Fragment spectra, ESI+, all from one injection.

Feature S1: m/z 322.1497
60.0452:143 <C2H6NO+> | 69.0342:139 <C4H5O+> | 69.0706:515 <C5H9+> | 70.0658:397 <C4H8N+> | 71.0862:139 <C5H11+> | 72.0814:841 <C4H10N+> | 84.0449:133 <C4H6NO+> | 85.0289:288 <C4H5O2+> | 86.0968:125 <C5H12N+> | 96.0448:129 <C5H6NO+> | 97.0286:335 <C5H5O2+> | 97.0648:91 <C6H9O+> | 98.0968:82 <C6H12N+> | 112.1121:170 <C7H14N+> | 114.0914:170 <C6H12NO+> | 115.0755:172 <C6H11O2+> | 116.0708:123 <C5H10NO2+> | 117.0336:333 <C8H5O+> | 129.1385:106 | 142.0326:87 | 142.0862:440 <C7H12NO2+> | 143.0702:160 <C7H11O3+> | 144.0658:111 <C6H10NO3+> | 145.0283:999 <C9H5O2+> | 146.1651:141 | 149.0597:128 <C9H9O2+> | 160.0430:124 | 160.0967:205 <C7H14NO3+> | 177.0544:985 <C10H9O3+> | 184.0965:112 <C9H14NO3+> | 234.1122:343 | 258.1332:245 <C12H20NO5+ (CH2O2 + H2O lost)> | 286.1283:117 <C13H20NO6+ (2 H2O lost)> | 304.1386:184 <C13H22NO7+ (H2O lost)> | 305.1850:196 | 322.1518:83 <C13H24NO8+ precursor>
Assignment: Likely formula C13H23NO8 ([M+H]+, ion C13H24NO8+). CE 27.5.
Structure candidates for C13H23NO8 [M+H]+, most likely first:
- O=C(O)CCCCCC(=O)NC1OC(CO)C(O)C(O)C1O (in silico) (0.13)
- CCC(CC)(C(=O)O)C(=O)NC1OC(CO)C(O)C(O)C1O (in silico) (0.03)
- other (0.84)

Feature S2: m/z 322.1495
55.0187:172 <C3H3O+> | 57.0343:145 <C3H5O+> | 67.0549:151 <C5H7+> | 69.0342:269 <C4H5O+> | 79.0548:682 <C6H7+> | 81.0705:778 <C6H9+> | 83.0496:112 <C5H7O+> | 85.0290:341 <C4H5O2+> | 91.0547:192 <C7H7+> | 93.0703:171 <C7H9+> | 95.0132:264 <C5H3O2+> | 95.0496:297 <C6H7O+> | 97.0287:111 <C5H5O2+> | 97.0650:185 <C6H9O+> | 101.0237:313 <C4H5O3+> | 107.0493:222 <C7H7O+> | 107.0859:125 <C8H11+> | 109.0650:320 <C7H9O+> | 121.0648:177 <C8H9O+> | 125.0598:195 <C7H9O2+> | 135.0806:137 <C9H11O+> | 137.0596:402 <C8H9O2+> | 139.0753:304 <C8H11O2+> | 155.0702:110 <C8H11O3+> | 163.0751:185 <C10H11O2+> | 167.0699:379 <C9H11O3+> | 177.0541:122 <C10H9O3+> | 181.0858:194 <C10H13O3+> | 189.0545:216 <C11H9O3+> | 191.0701:164 <C11H11O3+> | 199.0964:999 <C10H15O4+> | 209.0806:246 <C11H13O4+> | 227.0914:335 <C11H15O5+ (C2H9NO3 lost)> | 229.0702:150 <C10H13O6+ (C3H11NO2 lost)> | 255.0858:301 <C12H15O6+ (CH9NO2 lost)> | 269.1016:202 <C13H17O6+ (2 H2O + NH3 lost)>
Assignment: The ion is C13H24NO8+. CE 27.5.

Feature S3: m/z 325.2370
55.0186:147 <C3H3O+> | 55.0551:395 <C4H7+> | 57.0343:50 <C3H5O+> | 57.0706:45 <C4H9+> | 67.0549:455 <C5H7+> | 69.0705:436 <C5H9+> | 79.0548:457 <C6H7+> | 81.0342:46 <C5H5O+> | 81.0704:999 <C6H9+> | 83.0496:51 <C5H7O+> | 83.0859:192 <C6H11+> | 85.0653:42 <C5H9O+> | 91.0545:259 <C7H7+> | 93.0703:325 <C7H9+> | 95.0495:141 <C6H7O+> | 95.0859:288 <C7H11+> | 97.0651:126 <C6H9O+> | 97.1016:93 <C7H13+> | 105.0700:272 <C8H9+> | 107.0494:44 <C7H7O+> | 107.0856:201 <C8H11+> | 109.0650:199 <C7H9O+> | 109.1014:121 <C8H13+> | 117.0701:47 <C9H9+> | 119.0855:201 <C9H11+> | 121.0651:44 <C8H9O+> | 121.1016:93 <C9H13+> | 123.0801:56 <C8H11O+> | 131.0856:118 <C10H11+> | 133.1010:138 <C10H13+> | 135.1168:100 <C10H15+> | 145.1014:50 <C11H13+> | 147.1165:55 <C11H15+> | 159.1170:95 <C12H15+> | 275.2000:288 <C18H27O2+ (CH6O2 lost)>
Assignment: The ion is C19H33O4+. CE 27.5.

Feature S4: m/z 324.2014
67.0549:113 <C5H7+> | 69.0705:127 <C5H9+> | 81.0704:46 <C6H9+> | 85.0289:45 <C4H5O2+> | 109.1014:999 <C8H13+> | 127.1117:317 <C8H15O+>
Assignment: Likely formula C14H26O7 ([M+NH4]+, ion C14H30NO7+). Class: Fatty Acyls. CE 27.5.
Structure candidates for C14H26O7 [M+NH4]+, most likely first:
- CC(=O)CCCCC(C)OC1OC(CO)C(O)C(O)C1O (in silico) (0.09)
- CC(=O)CCCCCCOC1OC(CO)C(O)C(O)C1O (in silico) (0.05)
- CC(=O)C(C)CCCCOC1OC(CO)C(O)C(O)C1O (0.03)
- other (0.83)

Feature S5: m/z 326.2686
55.0551:223 <C4H7+> | 67.0549:416 <C5H7+> | 69.0707:198 <C5H9+> | 71.0863:273 <C5H11+> | 79.0547:430 <C6H7+> | 81.0339:59 <C5H5O+> | 81.0705:462 <C6H9+> | 83.0498:107 <C5H7O+> | 83.0863:106 <C6H11+> | 91.0548:242 <C7H7+> | 93.0703:534 <C7H9+> | 95.0494:46 <C6H7O+> | 95.0861:245 <C7H11+> | 97.1015:52 <C7H13+> | 99.0811:250 <C6H11O+> | 105.0703:196 <C8H9+> | 107.0862:284 <C8H11+> | 109.1016:109 <C8H13+> | 119.0858:178 <C9H11+> | 121.1016:192 <C9H13+> | 133.1015:70 <C10H13+> | 135.1170:251 <C10H15+> | 151.1123:83 <C10H15O+> | 161.1331:63 <C12H17+> | 179.1429:722 <C12H19O+> | 203.1429:47 | 277.2157:999 <C18H29O2+ (CH7NO lost)>
Assignment: The ion is C19H36NO3+. CE 27.5.

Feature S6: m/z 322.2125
72.0814:488 <C4H10N+> | 89.0390:67 <C7H5+> | 112.1124:62 <C7H14N+> | 117.0337:236 <C8H5O+> | 145.0284:896 <C9H5O2+> | 149.0597:111 <C9H9O2+> | 177.0545:999 <C10H9O3+> | 234.1122:439 <C13H16NO3+ (C4H12N2 lost)> | 251.1390:46 <C13H19N2O3+ (C4H9N lost)> | 305.1855:201 <C17H25N2O3+ (NH3 lost)> | 322.2122:280 <C17H28N3O3+ precursor>
Assignment: Likely formula C17H27N3O3 ([M+H]+, ion C17H28N3O3+). CE 27.5.
Structure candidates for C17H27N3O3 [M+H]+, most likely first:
- COc1cc(C=CC(=O)NCCCNCCCCN)ccc1O (in silico) (0.18)
- COc1cc(C=CC(=O)NCCCCNCCCN)ccc1O (0.16)
- other (0.66)

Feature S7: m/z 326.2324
55.0186:217 <C3H3O+> | 55.0550:231 <C4H7+> | 67.0549:639 <C5H7+> | 69.0340:53 <C4H5O+> | 69.0706:236 <C5H9+> | 71.0498:131 <C4H7O+> | 79.0547:360 <C6H7+> | 81.0704:809 <C6H9+> | 83.0497:132 <C5H7O+> | 85.0653:106 <C5H9O+> | 91.0546:514 <C7H7+> | 93.0702:296 <C7H9+> | 95.0495:107 <C6H7O+> | 95.0859:174 <C7H11+> | 105.0701:587 <C8H9+> | 107.0491:57 <C7H7O+> | 107.0857:544 <C8H11+> | 109.0651:126 <C7H9O+> | 109.1014:999 <C8H13+> | 119.0852:74 <C9H11+> | 121.1015:50 <C9H13+> | 123.1168:118 <C9H15+> | 131.0853:84 <C10H11+> | 133.1011:802 <C10H13+> | 135.0803:169 <C9H11O+> | 151.1115:448 <C10H15O+> | 169.1221:101 <C10H17O2+> | 215.1273:68 <C11H19O4+> | 273.1839:88 | 291.1949:184 <C18H27O3+ (H2O + NH3 lost)>
Assignment: The ion is C18H32NO4+. CE 27.5.

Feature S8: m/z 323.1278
56.9654:51 | 79.0547:53 <C6H7+> | 81.0701:109 <C6H9+> | 91.0545:48 <C7H7+> | 93.0703:42 <C7H9+> | 94.0416:44 | 98.9755:109 | 105.0700:165 <C8H9+> | 109.0653:46 <C7H9O+> | 116.9859:122 | 122.0364:143 <C7H6O2+•> | 133.0650:49 <C9H9O+> | 137.0596:999 <C8H9O2+> | 146.0361:100 <C9H6O2+•> | 161.0595:500 <C10H9O2+> | 184.0513:56 | 199.0745:219 | 202.0773:239 <C16H10+•> | 203.0854:370 <C16H11+> | 219.0806:103 <C16H11O+> | 220.0884:126 <C16H12O+•> | 230.0719:42 | 231.0801:511 <C17H11O+ (C3H8O3 lost)> | 232.0878:142 <C17H12O+•> | 247.0755:61 <C17H11O2+ (C3H8O2 lost)> | 248.0826:273 <C17H12O2+•> | 259.0756:362 <C18H11O2+ (C2H8O2 lost)> | 260.0825:219 <C18H12O2+•> | 263.1065:241 <C18H15O2+ (C2H4O2 lost)> | 276.0771:199 | 277.0072:50 | 277.0848:120 | 285.1008:44 | 291.1011:548 <C19H15O3+ (CH4O lost)> | 292.1084:52 | 323.1248:418 <C20H19O4+ precursor>
Assignment: The ion is C20H19O4+. CE 27.5.

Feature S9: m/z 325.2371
55.0186:169 <C3H3O+> | 55.0551:545 <C4H7+> | 67.0549:999 <C5H7+> | 69.0706:299 <C5H9+> | 71.0496:201 <C4H7O+> | 79.0547:652 <C6H7+> | 81.0340:131 <C5H5O+> | 81.0704:875 <C6H9+> | 83.0497:165 <C5H7O+> | 83.0861:301 <C6H11+> | 85.0289:175 <C4H5O2+> | 91.0546:700 <C7H7+> | 93.0702:691 <C7H9+> | 95.0495:616 <C6H7O+> | 95.0859:653 <C7H11+> | 97.0651:181 <C6H9O+> | 105.0700:741 <C8H9+> | 107.0495:185 <C7H7O+> | 107.0858:381 <C8H11+> | 109.1013:269 <C8H13+> | 117.0700:316 <C9H9+> | 119.0856:502 <C9H11+> | 121.0648:158 <C8H9O+> | 121.1011:279 <C9H13+> | 131.0857:245 <C10H11+> | 133.1008:395 <C10H13+> | 135.1164:159 <C10H15+> | 145.1010:414 <C11H13+> | 147.1170:177 <C11H15+> | 149.0959:419 <C10H13O+> | 159.1168:170 <C12H15+> | 163.1111:419 <C11H15O+> | 223.1328:172 <C13H19O3+> | 257.1895:154 <C18H25O+ (CH8O3 lost)> | 275.2000:713 <C18H27O2+ (CH6O2 lost)> | 293.2101:150
Assignment: The ion is C19H33O4+. CE 27.5.

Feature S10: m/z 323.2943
55.0551:474 <C4H7+> | 57.0707:584 <C4H9+> | 67.0549:175 <C5H7+> | 69.0706:999 <C5H9+> | 71.0862:352 <C5H11+> | 79.0547:76 <C6H7+> | 81.0704:423 <C6H9+> | 83.0861:540 <C6H11+> | 85.0652:88 <C5H9O+> | 85.1018:171 <C6H13+> | 91.0546:82 <C7H7+> | 93.0701:171 <C7H9+> | 95.0859:426 <C7H11+> | 97.0652:105 <C6H9O+> | 97.1016:353 <C7H13+> | 105.0701:168 <C8H9+> | 107.0858:205 <C8H11+> | 109.1014:249 <C8H13+> | 111.1169:135 <C8H15+> | 115.0757:41 <C6H11O2+> | 119.0856:152 <C9H11+> | 121.1008:175 <C9H13+> | 123.1169:161 <C9H15+> | 133.1009:177 <C10H13+> | 135.1168:86 <C10H15+> | 137.1323:86 <C10H17+> | 147.1168:181 <C11H15+> | 151.1118:47 <C10H15O+> | 161.1326:143 <C12H17+> | 165.1274:97 <C11H17O+> | 179.1428:109 <C12H19O+> | 287.2720:95
Assignment: The ion is C21H39O2+. Class: Fatty Acyls. CE 27.5.

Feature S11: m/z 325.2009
55.0187:452 <C3H3O+> | 55.0551:789 <C4H7+> | 67.0550:482 <C5H7+> | 69.0706:312 <C5H9+> | 79.0548:530 <C6H7+> | 81.0704:509 <C6H9+> | 83.0498:217 | 83.0860:366 <C6H11+> | 91.0546:345 <C7H7+> | 93.0704:470 <C7H9+> | 95.0494:183 <C6H7O+> | 95.0857:173 <C7H11+> | 97.0652:200 <C6H9O+> | 97.1015:297 <C7H13+> | 105.0702:285 <C8H9+> | 107.0495:148 <C7H7O+> | 107.0859:351 <C8H11+> | 109.0654:215 <C7H9O+> | 109.1014:158 <C8H13+> | 111.0443:219 <C6H7O2+> | 117.0698:161 <C9H9+> | 119.0856:210 <C9H11+> | 121.0648:511 <C8H9O+> | 121.1013:146 <C9H13+> | 127.0751:115 <C7H11O2+> | 135.0804:272 <C9H11O+> | 135.1169:161 <C10H15+> | 139.0752:880 <C8H11O2+> | 163.0750:190 <C10H11O2+> | 163.1109:177 <C11H15O+> | 189.1118:154 <C9H17O4+> | 193.1221:999 <C12H17O2+> | 261.1846:183 <C17H25O2+ (CH2O2 + H2O lost)> | 271.1686:116 <C18H23O2+ (3 H2O lost)> | 289.1793:807 <C18H25O3+ (2 H2O lost)> | 307.1898:285 <C18H27O4+ (H2O lost)>
Assignment: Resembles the [M+H-2H2O]+ spectrum of FA 18:2;O3 (m/z 293.2111); the precursor differs by +O2. Ion formula C18H29O5+. Treat the relationship as a lead only. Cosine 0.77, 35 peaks. CE 27.5.

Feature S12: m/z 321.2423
55.0550:134 <C4H7+> | 57.0707:56 <C4H9+> | 67.0549:62 <C5H7+> | 69.0706:90 <C5H9+> | 79.0546:70 <C6H7+> | 81.0704:133 <C6H9+> | 83.0861:45 <C6H11+> | 93.0702:84 <C7H9+> | 95.0859:150 <C7H11+> | 105.0701:43 <C8H9+> | 107.0858:60 <C8H11+> | 109.0650:308 <C7H9O+> | 109.1014:45 <C8H13+> | 119.0856:55 <C9H11+> | 121.1011:43 <C9H13+> | 123.0805:999 <C8H11O+> | 135.0802:125 <C9H11O+> | 137.0963:48 <C9H13O+> | 179.1427:977 <C12H19O+> | 265.1794:193 <C16H25O3+ (C4H8 lost)> | 303.2307:62 | 321.2419:944 <C20H33O3+ precursor>
Assignment: The ion is C20H33O3+. CE 27.5.

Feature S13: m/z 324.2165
55.0186:136 <C3H3O+> | 55.0551:999 <C4H7+> | 67.0550:215 <C5H7+> | 69.0341:104 <C4H5O+> | 69.0705:170 <C5H9+> | 79.0547:258 <C6H7+> | 81.0703:241 <C6H9+> | 83.0496:74 <C5H7O+> | 83.0861:589 <C6H11+> | 91.0546:204 <C7H7+> | 93.0703:154 <C7H9+> | 95.0857:52 <C7H11+> | 97.1015:979 <C7H13+> | 107.0857:350 <C8H11+> | 109.1014:53 <C8H13+> | 117.0700:277 <C9H9+> | 119.0855:260 <C9H11+> | 125.0961:700 <C8H13O+> | 135.0804:105 <C9H11O+> | 143.0856:58 <C11H11+> | 145.0647:311 <C10H9O+> | 189.1118:502 <C9H17O4+> | 271.1688:568 <C18H23O2+ (2 H2O + NH3 lost)> | 289.1787:224
Assignment: The ion is C18H30NO4+. Class: Fatty Acyls. CE 27.5.

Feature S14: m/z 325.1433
85.0289:91 <C4H5O2+> | 91.0547:123 <C7H7+> | 103.0544:251 <C8H7+> | 108.0574:67 | 122.0364:51 | 130.0501:60 | 131.0491:478 <C9H7O+> | 136.0519:106 <C8H8O2+•> | 137.0596:448 <C8H9O2+> | 151.0752:999 <C9H11O2+> | 152.1434:61 | 160.0515:66 | 163.0750:512 <C10H11O2+> | 175.0751:177 <C11H11O2+> | 187.0753:51 <C12H11O2+> | 201.0909:89 <C13H13O2+> | 205.1015:57 <C16H13+> | 233.0962:97 <C17H13O+ (C3H8O3 lost)> | 261.0907:46 <C18H13O2+ (C2H8O2 lost)> | 293.1175:102 <C19H17O3+ (CH4O lost)> | 325.1431:281 <C20H21O4+ precursor>
Assignment: The ion is C20H21O4+. CE 27.5.

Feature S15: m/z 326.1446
55.0549:50 <C4H7+> | 57.0343:58 <C3H5O+> | 57.0707:54 <C4H9+> | 61.0291:47 <C2H5O2+> | 65.0391:60 <C5H5+> | 67.0549:666 <C5H7+> | 69.0342:142 <C4H5O+> | 81.0339:44 <C5H5O+> | 83.0496:102 <C5H7O+> | 85.0289:301 <C4H5O2+> | 85.0653:583 <C5H9O+> | 86.0969:40 | 87.0444:69 <C4H7O2+> | 97.0285:76 <C5H5O2+> | 99.0445:54 <C5H7O2+> | 101.0600:782 <C5H9O2+> | 111.0443:100 <C6H7O2+> | 119.0704:50 <C5H11O3+> | 127.0394:52 <C6H7O3+> | 129.0546:248 <C6H9O3+> | 147.0651:999 <C6H11O4+> | 164.0703:55 <C9H10NO2+>
Assignment: Likely formula C12H20O9 ([M+NH4]+, ion C12H24NO9+). CE 27.5.

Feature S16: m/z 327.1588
55.0186:51 <C3H3O+> | 65.0393:61 <C5H5+> | 67.0550:85 <C5H7+> | 79.0548:148 <C6H7+> | 81.0704:109 <C6H9+> | 91.0546:999 <C7H7+> | 93.0702:204 <C7H9+> | 95.0494:138 <C6H7O+> | 95.0858:83 <C7H11+> | 103.0545:312 <C8H7+> | 105.0701:297 <C8H9+> | 107.0493:223 <C7H7O+> | 107.0859:58 <C8H11+> | 109.0649:66 <C7H9O+> | 115.0540:75 <C9H7+> | 117.0699:107 <C9H9+> | 119.0492:780 <C8H7O+> | 119.0854:108 <C9H11+> | 121.0648:113 <C8H9O+> | 121.1011:104 <C9H13+> | 123.0805:94 <C8H11O+> | 131.0854:52 <C10H11+> | 133.0649:91 <C9H9O+> | 133.1008:64 <C10H13+> | 135.0806:89 <C9H11O+> | 143.0854:49 <C11H11+> | 145.1008:72 <C11H13+> | 147.0439:201 <C9H7O2+> | 147.0804:68 <C10H11O+> | 151.0752:159 <C9H11O2+> | 159.1161:53 <C12H15+> | 163.0752:178 <C10H11O2+> | 175.1114:65 <C12H15O+> | 179.0699:350 <C10H11O3+> | 242.0565:164 | 257.0804:378 <C15H13O4+ (C5H10 lost)>
Assignment: The ion is C20H23O4+. CE 27.5.

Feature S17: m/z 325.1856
55.0550:47 <C4H7+> | 57.0342:254 <C3H5O+> | 57.0707:67 <C4H9+> | 67.0548:231 <C5H7+> | 69.0340:235 <C4H5O+> | 69.0704:70 <C5H9+> | 71.0498:999 <C4H7O+> | 81.0340:62 <C5H5O+> | 81.0703:69 <C6H9+> | 83.0861:397 <C6H11+> | 85.0289:559 <C4H5O2+> | 85.0652:82 <C5H9O+> | 89.0601:944 <C4H9O2+> | 92.0928:76 | 97.0285:93 <C5H5O2+> | 99.0445:45 <C5H7O2+> | 109.0287:53 <C6H5O2+> | 109.1015:389 <C8H13+> | 119.0490:48 <C8H7O+> | 127.0389:169 <C6H7O3+> | 127.1117:541 <C8H15O+> | 137.1436:43 | 145.0499:84 <C6H9O4+> | 145.1223:311 <C8H17O2+> | 147.0438:163 <C9H7O2+> | 151.0750:61 <C9H11O2+> | 163.0390:173 <C9H7O3+> | 163.1333:44 <C8H19O3+> | 175.0758:47 <C11H11O2+> | 195.0803:72 | 234.1644:51
Assignment: Likely formula C14H28O8 ([M+H]+, ion C14H29O8+). Class: Fatty Acyls. CE 27.5.

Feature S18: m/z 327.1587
55.0186:78 <C3H3O+> | 79.0548:163 <C6H7+> | 91.0546:242 <C7H7+> | 95.0497:101 <C6H7O+> | 103.0545:948 <C8H7+> | 104.0624:92 | 105.0700:179 <C8H9+> | 107.0494:999 <C7H7O+> | 115.0542:182 <C9H7+> | 117.0699:78 <C9H9+> | 119.0493:90 <C8H7O+> | 120.0569:45 | 121.0647:143 <C8H9O+> | 128.0618:53 | 131.0490:337 <C9H7O+> | 132.0565:66 | 133.0648:127 <C9H9O+> | 135.0801:242 <C9H11O+> | 137.0596:198 <C8H9O2+> | 145.0644:76 <C10H9O+> | 147.0439:74 <C9H7O2+> | 149.0596:339 <C9H9O2+> | 151.0756:107 <C9H11O2+> | 162.0673:405 <C10H10O2+•> | 163.0751:934 <C10H11O2+> | 164.0830:641 <C10H12O2+•> | 171.0802:68 <C12H11O+> | 175.0753:82 <C11H11O2+> | 188.0827:124 <C12H12O2+•> | 203.1065:303 <C13H15O2+> | 211.0750:61 <C14H11O2+> | 221.0594:65 | 225.0900:50 | 271.0954:59 | 286.1182:124 | 327.1598:128 <C20H23O4+ precursor>
Assignment: The ion is C20H23O4+. CE 27.5.

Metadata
Source given for the study: Cycas revoluta
MS platform: Q Exactive
Study: Reference metabolome of Cycas revoluta, several tissues, redundant spectra removed
